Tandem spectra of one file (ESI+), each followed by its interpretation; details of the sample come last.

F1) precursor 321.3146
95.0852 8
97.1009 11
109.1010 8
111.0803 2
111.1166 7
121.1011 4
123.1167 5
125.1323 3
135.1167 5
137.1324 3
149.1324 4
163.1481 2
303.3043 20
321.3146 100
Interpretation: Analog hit: Lactobacillic acid | CCCCCCC1CC1CCCCCCCCCC(=O)O | [M+H-H2O]+ | delta +42.0470 | +C3H6. Ion formula C22H41O+. Elutes at 838 s.
Fragment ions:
- 95.0852 C7H11+
- 97.1009 C7H13+
- 109.1010 C8H13+
- 111.0803 C7H11O+
- 111.1166 C8H15+
- 121.1011 C9H13+
- 123.1167 C9H15+ (loss of C13H26O)
- 125.1323 C9H17+ (loss of C13H24O)
- 135.1167 C10H15+ (loss of C12H26O)
- 137.1324 C10H17+ (loss of C12H24O)
- 149.1324 C11H17+ (loss of C11H24O)
- 163.1481 C12H19+ (loss of C10H22O)
- 303.3043 C22H39+ (loss of H2O)
- 321.3146 C22H41O+ (precursor)

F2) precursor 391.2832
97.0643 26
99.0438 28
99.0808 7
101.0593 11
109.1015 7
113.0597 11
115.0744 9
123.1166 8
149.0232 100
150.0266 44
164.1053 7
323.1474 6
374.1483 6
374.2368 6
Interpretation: Composition C24H39O4+; not identified further. Likely class: Benzene and substituted derivatives. (p = 0.96). Elutes at 759 s.
Structure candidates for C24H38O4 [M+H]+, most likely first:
- Dioctyl Phthalate, CCCCCCCCOC(=O)c1ccccc1C(=O)OCCCCCCCC, p=4%
- Di-n-2-propylpentylphthalate, CCCC(CCC)COC(=O)c1ccccc1C(=O)OCC(CCC)CCC, p=3%
- Diisooctyl phthalate, CC(C)CCCCCOC(=O)c1ccccc1C(=O)OCCCCCC(C)C, p=3%
- something else, p=90%
Fragment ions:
- 97.0643 C6H9O+
- 99.0438 C5H7O2+
- 99.0808 C6H11O+
- 101.0593 C5H9O2+
- 109.1015 C8H13+
- 113.0597 C6H9O2+
- 115.0744 C6H11O2+
- 123.1166 C9H15+
- 149.0232 C8H5O3+

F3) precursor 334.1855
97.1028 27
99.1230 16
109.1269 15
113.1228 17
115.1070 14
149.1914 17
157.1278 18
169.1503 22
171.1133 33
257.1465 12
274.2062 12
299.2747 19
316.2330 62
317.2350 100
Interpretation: No confident match or formula. Elutes at 758 s.

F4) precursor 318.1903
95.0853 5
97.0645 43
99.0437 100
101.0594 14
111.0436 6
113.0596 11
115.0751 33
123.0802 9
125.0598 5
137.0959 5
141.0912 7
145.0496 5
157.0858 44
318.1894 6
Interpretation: Likely formula C15H24O6 ([M+NH4]+, ion C15H28NO6+). (p = 0.93). Elutes at 791 s.
Fragment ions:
- 95.0853 C7H11+
- 97.0645 C6H9O+
- 99.0437 C5H7O2+
- 101.0594 C5H9O2+
- 111.0436 C6H7O2+
- 113.0596 C6H9O2+
- 115.0751 C6H11O2+
- 123.0802 C8H11O+ (loss of C7H17NO5)
- 125.0598 C7H9O2+ (loss of C8H19NO4)
- 137.0959 C9H13O+ (loss of C6H15NO5)
- 141.0912 C8H13O2+ (loss of C7H15NO4)
- 145.0496 C6H9O4+ (loss of C9H19NO2)
- 157.0858 C8H13O3+ (loss of C7H15NO3)
- 318.1894 C15H28NO6+ (precursor)

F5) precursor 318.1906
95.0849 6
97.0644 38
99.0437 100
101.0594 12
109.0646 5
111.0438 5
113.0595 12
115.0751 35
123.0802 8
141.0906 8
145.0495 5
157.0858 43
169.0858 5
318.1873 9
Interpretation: Likely formula C15H24O6 ([M+NH4]+, ion C15H28NO6+). (p = 0.93). Elutes at 818 s.
Fragment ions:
- 95.0849 C7H11+
- 97.0644 C6H9O+
- 99.0437 C5H7O2+
- 101.0594 C5H9O2+
- 109.0646 C7H9O+
- 111.0438 C6H7O2+
- 113.0595 C6H9O2+
- 115.0751 C6H11O2+
- 123.0802 C8H11O+ (loss of C7H17NO5)
- 141.0906 C8H13O2+ (loss of C7H15NO4)
- 145.0495 C6H9O4+ (loss of C9H19NO2)
- 157.0858 C8H13O3+ (loss of C7H15NO3)
- 169.0858 C9H13O3+ (loss of C6H15NO3)
- 318.1873 C15H28NO6+ (precursor)

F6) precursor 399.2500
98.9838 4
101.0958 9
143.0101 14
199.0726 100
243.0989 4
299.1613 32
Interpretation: Level 3: C18H39O7P | [M+H]+ | Tri(butoxyethyl)phosphate or isomer | CCCCOCCOP(=O)(OCCOCCCC)OCCOCCCC. (Organic acids and derivatives / Organic phosphoric acids and derivatives). Elutes at 764 s.
Fragment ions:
- 98.9838 H4O4P+
- 101.0958 C6H13O+
- 143.0101 C2H8O5P+
- 199.0726 C6H16O5P+
- 243.0989 C8H20O6P+ (loss of C10H20O)
- 299.1613 C12H28O6P+ (loss of C6H12O)

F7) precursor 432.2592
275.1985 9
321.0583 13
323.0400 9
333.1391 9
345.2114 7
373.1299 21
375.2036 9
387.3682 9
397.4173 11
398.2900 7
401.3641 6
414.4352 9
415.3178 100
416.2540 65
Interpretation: Unassigned. Elutes at 755 s.

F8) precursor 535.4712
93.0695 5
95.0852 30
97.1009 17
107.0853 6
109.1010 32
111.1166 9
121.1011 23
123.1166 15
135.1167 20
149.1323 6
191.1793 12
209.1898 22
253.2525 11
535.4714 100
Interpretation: Composition C34H63O4+; not identified further. Likely class: Glycerolipids. (p = 0.95). Elutes at 826 s.
Fragment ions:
- 93.0695 C7H9+
- 95.0852 C7H11+
- 97.1009 C7H13+
- 107.0853 C8H11+
- 109.1010 C8H13+
- 111.1166 C8H15+
- 121.1011 C9H13+
- 123.1166 C9H15+
- 135.1167 C10H15+
- 149.1323 C11H17+
- 191.1793 C14H23+
- 209.1898 C14H25O+
- 253.2525 C17H33O+
- 535.4714 C34H63O4+ (precursor)

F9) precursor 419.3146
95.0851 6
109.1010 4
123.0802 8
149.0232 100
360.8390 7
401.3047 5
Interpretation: Composition C26H43O4+; not identified further. Likely class: Benzene and substituted derivatives. (p = 0.99). Elutes at 824 s.
Fragment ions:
- 95.0851 C7H11+
- 109.1010 C8H13+
- 123.0802 C8H11O+
- 149.0232 C8H5O3+
- 401.3047 C26H41O3+ (loss of H2O)

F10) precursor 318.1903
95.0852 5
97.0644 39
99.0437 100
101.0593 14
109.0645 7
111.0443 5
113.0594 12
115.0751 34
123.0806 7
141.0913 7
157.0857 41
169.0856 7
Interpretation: Composition C15H28NO6+; not identified further. (p = 0.99). Elutes at 837 s.
Fragment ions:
- 95.0852 C7H11+
- 97.0644 C6H9O+
- 99.0437 C5H7O2+
- 101.0593 C5H9O2+
- 109.0645 C7H9O+
- 111.0443 C6H7O2+
- 113.0594 C6H9O2+
- 115.0751 C6H11O2+
- 123.0806 C8H11O+ (loss of C7H17NO5)
- 141.0913 C8H13O2+ (loss of C7H15NO4)
- 157.0857 C8H13O3+ (loss of C7H15NO3)
- 169.0856 C9H13O3+ (loss of C6H15NO3)

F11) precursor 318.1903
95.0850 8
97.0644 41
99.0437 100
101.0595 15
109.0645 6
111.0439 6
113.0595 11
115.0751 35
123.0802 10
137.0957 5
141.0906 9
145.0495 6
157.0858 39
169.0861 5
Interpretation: Likely formula C15H24O6 ([M+NH4]+, ion C15H28NO6+). (p = 0.93). Elutes at 859 s.
Fragment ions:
- 95.0850 C7H11+
- 97.0644 C6H9O+
- 99.0437 C5H7O2+
- 101.0595 C5H9O2+
- 109.0645 C7H9O+
- 111.0439 C6H7O2+
- 113.0595 C6H9O2+
- 115.0751 C6H11O2+
- 123.0802 C8H11O+ (loss of C7H17NO5)
- 137.0957 C9H13O+ (loss of C6H15NO5)
- 141.0906 C8H13O2+ (loss of C7H15NO4)
- 145.0495 C6H9O4+ (loss of C9H19NO2)
- 157.0858 C8H13O3+ (loss of C7H15NO3)
- 169.0861 C9H13O3+ (loss of C6H15NO3)

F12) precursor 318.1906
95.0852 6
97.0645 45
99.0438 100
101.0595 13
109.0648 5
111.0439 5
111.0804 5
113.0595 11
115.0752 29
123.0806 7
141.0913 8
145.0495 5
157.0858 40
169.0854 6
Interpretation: Likely formula C15H24O6 ([M+NH4]+, ion C15H28NO6+). (p = 0.93). Elutes at 800 s.
Fragment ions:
- 95.0852 C7H11+
- 97.0645 C6H9O+
- 99.0438 C5H7O2+
- 101.0595 C5H9O2+
- 109.0648 C7H9O+
- 111.0439 C6H7O2+
- 111.0804 C7H11O+
- 113.0595 C6H9O2+
- 115.0752 C6H11O2+
- 123.0806 C8H11O+ (loss of C7H17NO5)
- 141.0913 C8H13O2+ (loss of C7H15NO4)
- 145.0495 C6H9O4+ (loss of C9H19NO2)
- 157.0858 C8H13O3+ (loss of C7H15NO3)
- 169.0854 C9H13O3+ (loss of C6H15NO3)

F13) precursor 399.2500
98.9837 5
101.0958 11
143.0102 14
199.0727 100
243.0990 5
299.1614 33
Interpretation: [M+H]+ of C18H39O7P. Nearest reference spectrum Tri(butoxyethyl)phosphate, CCCCOCCOP(=O)(OCCOCCCC)OCCOCCCC; the fit is partial, so an isomer is as likely. (Organic acids and derivatives > Organic phosphoric acids and derivatives). Elutes at 732 s.
Fragment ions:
- 98.9837 H4O4P+
- 101.0958 C6H13O+
- 143.0102 C2H8O5P+
- 199.0727 C6H16O5P+
- 243.0990 C8H20O6P+ (loss of C10H20O)
- 299.1614 C12H28O6P+ (loss of C6H12O)

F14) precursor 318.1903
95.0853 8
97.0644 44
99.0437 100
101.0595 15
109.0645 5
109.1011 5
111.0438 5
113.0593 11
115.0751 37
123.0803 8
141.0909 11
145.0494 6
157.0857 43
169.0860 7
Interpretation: Likely formula C15H24O6 ([M+NH4]+, ion C15H28NO6+). (p = 0.93). Elutes at 730 s.
Fragment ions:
- 95.0853 C7H11+
- 97.0644 C6H9O+
- 99.0437 C5H7O2+
- 101.0595 C5H9O2+
- 109.0645 C7H9O+
- 109.1011 C8H13+
- 111.0438 C6H7O2+
- 113.0593 C6H9O2+
- 115.0751 C6H11O2+
- 123.0803 C8H11O+ (loss of C7H17NO5)
- 141.0909 C8H13O2+ (loss of C7H15NO4)
- 145.0494 C6H9O4+ (loss of C9H19NO2)
- 157.0857 C8H13O3+ (loss of C7H15NO3)
- 169.0860 C9H13O3+ (loss of C6H15NO3)

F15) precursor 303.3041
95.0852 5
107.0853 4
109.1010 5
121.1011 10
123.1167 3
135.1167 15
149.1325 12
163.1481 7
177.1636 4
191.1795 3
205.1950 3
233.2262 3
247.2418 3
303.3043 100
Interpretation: Composition C22H39+; not identified further. Possibly formed in the source. (p = 1.00). Elutes at 843 s.
Fragment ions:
- 95.0852 C7H11+
- 107.0853 C8H11+ (loss of C14H28)
- 109.1010 C8H13+ (loss of C14H26)
- 121.1011 C9H13+ (loss of C13H26)
- 123.1167 C9H15+ (loss of C13H24)
- 135.1167 C10H15+ (loss of C12H24)
- 149.1325 C11H17+ (loss of C11H22)
- 163.1481 C12H19+ (loss of C10H20)
- 177.1636 C13H21+ (loss of C9H18)
- 191.1795 C14H23+ (loss of C8H16)
- 205.1950 C15H25+ (loss of C7H14)
- 233.2262 C17H29+ (loss of C5H10)
- 247.2418 C18H31+ (loss of C4H8)
- 303.3043 C22H39+ (precursor)

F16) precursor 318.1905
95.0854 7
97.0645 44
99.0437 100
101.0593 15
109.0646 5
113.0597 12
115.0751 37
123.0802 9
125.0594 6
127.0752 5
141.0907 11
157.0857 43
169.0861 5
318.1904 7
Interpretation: Likely formula C15H24O6 ([M+NH4]+, ion C15H28NO6+). (p = 0.93). Elutes at 762 s.
Fragment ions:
- 95.0854 C7H11+
- 97.0645 C6H9O+
- 99.0437 C5H7O2+
- 101.0593 C5H9O2+
- 109.0646 C7H9O+
- 113.0597 C6H9O2+
- 115.0751 C6H11O2+
- 123.0802 C8H11O+ (loss of C7H17NO5)
- 125.0594 C7H9O2+ (loss of C8H19NO4)
- 127.0752 C7H11O2+ (loss of C8H17NO4)
- 141.0907 C8H13O2+ (loss of C7H15NO4)
- 157.0857 C8H13O3+ (loss of C7H15NO3)
- 169.0861 C9H13O3+ (loss of C6H15NO3)
- 318.1904 C15H28NO6+ (precursor)

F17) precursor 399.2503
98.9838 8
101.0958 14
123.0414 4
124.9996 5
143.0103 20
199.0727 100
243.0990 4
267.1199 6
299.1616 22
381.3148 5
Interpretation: Level 3: C18H39O7P | [M+H]+ | Tri(butoxyethyl)phosphate or isomer | CCCCOCCOP(=O)(OCCOCCCC)OCCOCCCC. Compound class: Organic acids and derivatives / Organic phosphoric acids and derivatives. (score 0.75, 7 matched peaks). Elutes at 745 s.
Fragment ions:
- 98.9838 H4O4P+
- 101.0958 C6H13O+
- 124.9996 C2H6O4P+
- 143.0103 C2H8O5P+
- 199.0727 C6H16O5P+
- 243.0990 C8H20O6P+ (loss of C10H20O)
- 299.1616 C12H28O6P+ (loss of C6H12O)

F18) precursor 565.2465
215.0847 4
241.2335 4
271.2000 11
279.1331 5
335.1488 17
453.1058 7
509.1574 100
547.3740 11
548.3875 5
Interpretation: Not annotated. Elutes at 739 s.

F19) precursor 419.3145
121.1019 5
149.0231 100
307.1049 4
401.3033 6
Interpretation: Composition C26H43O4+; not identified further. Likely class: Benzene and substituted derivatives. (p = 0.98). Elutes at 806 s.
Structure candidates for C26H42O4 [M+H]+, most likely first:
- Diisononyl phthalate, CC(C)CCCCCCOC(=O)c1ccccc1C(=O)OCCCCCCC(C)C, p=7%
- Octyl decyl phthalate, CCCCCCCCCCOC(=O)c1ccccc1C(=O)OCCCCCCCC, p=5%
- Dinonyl phthalate, CCCCCCCCCOC(=O)c1ccccc1C(=O)OCCCCCCCCC, p=3%
- something else, p=85%
Fragment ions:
- 121.1019 C9H13+
- 149.0231 C8H5O3+
- 401.3033 C26H41O3+ (loss of H2O)

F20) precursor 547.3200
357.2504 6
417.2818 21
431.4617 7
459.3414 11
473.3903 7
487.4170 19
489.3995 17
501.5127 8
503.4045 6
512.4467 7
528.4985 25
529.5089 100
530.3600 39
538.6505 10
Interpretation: Unknown. Elutes at 784 s.

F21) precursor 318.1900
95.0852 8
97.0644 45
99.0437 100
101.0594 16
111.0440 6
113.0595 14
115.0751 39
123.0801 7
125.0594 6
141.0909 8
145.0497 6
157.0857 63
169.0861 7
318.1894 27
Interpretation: Composition C15H28NO6+; not identified further. (p = 0.99). Elutes at 809 s.
Fragment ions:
- 95.0852 C7H11+
- 97.0644 C6H9O+
- 99.0437 C5H7O2+
- 101.0594 C5H9O2+
- 111.0440 C6H7O2+
- 113.0595 C6H9O2+
- 115.0751 C6H11O2+
- 123.0801 C8H11O+ (loss of C7H17NO5)
- 125.0594 C7H9O2+ (loss of C8H19NO4)
- 141.0909 C8H13O2+ (loss of C7H15NO4)
- 145.0497 C6H9O4+ (loss of C9H19NO2)
- 157.0857 C8H13O3+ (loss of C7H15NO3)
- 169.0861 C9H13O3+ (loss of C6H15NO3)
- 318.1894 C15H28NO6+ (precursor)

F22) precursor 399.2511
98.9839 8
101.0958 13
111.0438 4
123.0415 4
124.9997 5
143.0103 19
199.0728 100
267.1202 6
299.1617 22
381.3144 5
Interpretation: Tentative: Tri(butoxyethyl)phosphate (C18H39O7P, [M+H]+), CCCCOCCOP(=O)(OCCOCCCC)OCCOCCCC, or a close isomer. (Organic acids and derivatives > Organic phosphoric acids and derivatives). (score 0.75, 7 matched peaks). Elutes at 864 s.
Fragment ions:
- 98.9839 H4O4P+
- 101.0958 C6H13O+
- 124.9997 C2H6O4P+
- 143.0103 C2H8O5P+
- 199.0728 C6H16O5P+
- 299.1617 C12H28O6P+ (loss of C6H12O)

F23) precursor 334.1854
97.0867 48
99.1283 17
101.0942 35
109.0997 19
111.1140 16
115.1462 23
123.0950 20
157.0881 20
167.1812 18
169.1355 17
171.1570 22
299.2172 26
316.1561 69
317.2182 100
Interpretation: Unknown. Elutes at 832 s.

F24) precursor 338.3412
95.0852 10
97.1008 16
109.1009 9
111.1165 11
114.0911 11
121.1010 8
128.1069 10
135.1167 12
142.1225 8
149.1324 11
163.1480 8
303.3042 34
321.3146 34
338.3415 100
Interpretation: FA 22:1 amide, C22H43NO, [M+H]+ (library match). Double-bond position and branching are not determined. Belongs to fatty acid amide. Elutes at 846 s.
Fragment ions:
- 97.1008 C7H13+
- 109.1009 C8H13+
- 111.1165 C8H15+
- 114.0911 C6H12NO+
- 121.1010 C9H13+
- 128.1069 C7H14NO+
- 135.1167 C10H15+
- 142.1225 C8H16NO+ (loss of C14H28)
- 149.1324 C11H17+ (loss of C11H27NO)
- 163.1480 C12H19+ (loss of C10H25NO)
- 303.3042 C22H39+ (loss of H2O + NH3)
- 321.3146 C22H41O+ (loss of NH3)
- 338.3415 C22H44NO+ (precursor)

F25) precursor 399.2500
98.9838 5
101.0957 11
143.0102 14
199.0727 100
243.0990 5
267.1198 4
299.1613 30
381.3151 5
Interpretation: [M+H]+ of C18H39O7P. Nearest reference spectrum Tri(butoxyethyl)phosphate, CCCCOCCOP(=O)(OCCOCCCC)OCCOCCCC; the fit is partial, so an isomer is as likely. Compound class: Organic acids and derivatives / Organic phosphoric acids and derivatives. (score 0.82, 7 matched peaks). Elutes at 797 s.
Fragment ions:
- 98.9838 H4O4P+
- 101.0957 C6H13O+
- 143.0102 C2H8O5P+
- 199.0727 C6H16O5P+
- 243.0990 C8H20O6P+ (loss of C10H20O)
- 299.1613 C12H28O6P+ (loss of C6H12O)

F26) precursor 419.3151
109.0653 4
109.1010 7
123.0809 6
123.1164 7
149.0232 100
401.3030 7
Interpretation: Composition C26H43O4+; not identified further. Likely class: Benzene and substituted derivatives. (p = 0.99). Elutes at 796 s.
Fragment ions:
- 109.0653 C7H9O+
- 109.1010 C8H13+
- 123.0809 C8H11O+
- 123.1164 C9H15+
- 149.0232 C8H5O3+
- 401.3030 C26H41O3+ (loss of H2O)

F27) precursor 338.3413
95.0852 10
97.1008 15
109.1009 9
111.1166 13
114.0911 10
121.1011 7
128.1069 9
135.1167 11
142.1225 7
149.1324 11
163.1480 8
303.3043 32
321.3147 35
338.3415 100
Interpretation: C22H43NO, seen as [M+H]+: FA 22:1 amide. Belongs to fatty acid amide. Elutes at 855 s.
Fragment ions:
- 95.0852 C7H11+
- 97.1008 C7H13+
- 109.1009 C8H13+
- 111.1166 C8H15+
- 114.0911 C6H12NO+
- 121.1011 C9H13+
- 128.1069 C7H14NO+
- 135.1167 C10H15+
- 142.1225 C8H16NO+ (loss of C14H28)
- 149.1324 C11H17+ (loss of C11H27NO)
- 163.1480 C12H19+ (loss of C10H25NO)
- 303.3043 C22H39+ (loss of H2O + NH3)
- 321.3147 C22H41O+ (loss of NH3)
- 338.3415 C22H44NO+ (precursor)

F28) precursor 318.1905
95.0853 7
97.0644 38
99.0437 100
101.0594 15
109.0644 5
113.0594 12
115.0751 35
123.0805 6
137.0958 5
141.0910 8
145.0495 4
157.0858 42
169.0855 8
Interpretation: Likely formula C15H24O6 ([M+NH4]+, ion C15H28NO6+). (p = 0.93). Elutes at 828 s.
Fragment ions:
- 95.0853 C7H11+
- 97.0644 C6H9O+
- 99.0437 C5H7O2+
- 101.0594 C5H9O2+
- 109.0644 C7H9O+
- 113.0594 C6H9O2+
- 115.0751 C6H11O2+
- 123.0805 C8H11O+ (loss of C7H17NO5)
- 137.0958 C9H13O+ (loss of C6H15NO5)
- 141.0910 C8H13O2+ (loss of C7H15NO4)
- 145.0495 C6H9O4+ (loss of C9H19NO2)
- 157.0858 C8H13O3+ (loss of C7H15NO3)
- 169.0855 C9H13O3+ (loss of C6H15NO3)

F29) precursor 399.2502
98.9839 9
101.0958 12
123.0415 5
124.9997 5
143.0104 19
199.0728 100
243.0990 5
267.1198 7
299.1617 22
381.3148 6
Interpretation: Tentative: Tri(butoxyethyl)phosphate (C18H39O7P, [M+H]+), CCCCOCCOP(=O)(OCCOCCCC)OCCOCCCC, or a close isomer. (Organic acids and derivatives > Organic phosphoric acids and derivatives). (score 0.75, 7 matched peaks). Elutes at 788 s.
Fragment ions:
- 98.9839 H4O4P+
- 101.0958 C6H13O+
- 124.9997 C2H6O4P+
- 143.0104 C2H8O5P+
- 199.0728 C6H16O5P+
- 243.0990 C8H20O6P+ (loss of C10H20O)
- 299.1617 C12H28O6P+ (loss of C6H12O)

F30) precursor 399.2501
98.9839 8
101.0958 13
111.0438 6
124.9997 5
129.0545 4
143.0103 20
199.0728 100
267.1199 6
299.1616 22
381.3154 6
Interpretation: [M+H]+ of C18H39O7P. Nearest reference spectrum Tri(butoxyethyl)phosphate, C(CCC)OCCOP(=O)(OCCOCCCC)OCCOCCCC; the fit is partial, so an isomer is as likely. Compound class: Organic phosphoric acids and derivatives. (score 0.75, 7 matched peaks). Elutes at 811 s.
Fragment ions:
- 98.9839 H4O4P+
- 101.0958 C6H13O+
- 124.9997 C2H6O4P+
- 143.0103 C2H8O5P+
- 199.0728 C6H16O5P+
- 299.1616 C12H28O6P+ (loss of C6H12O)

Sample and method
Organism or sample type: Homo sapiens
Instrument: LTQ Velos ETD
This injection: method: LC-MS/MS lipidomics, positive mode; material: blood plasma
Study: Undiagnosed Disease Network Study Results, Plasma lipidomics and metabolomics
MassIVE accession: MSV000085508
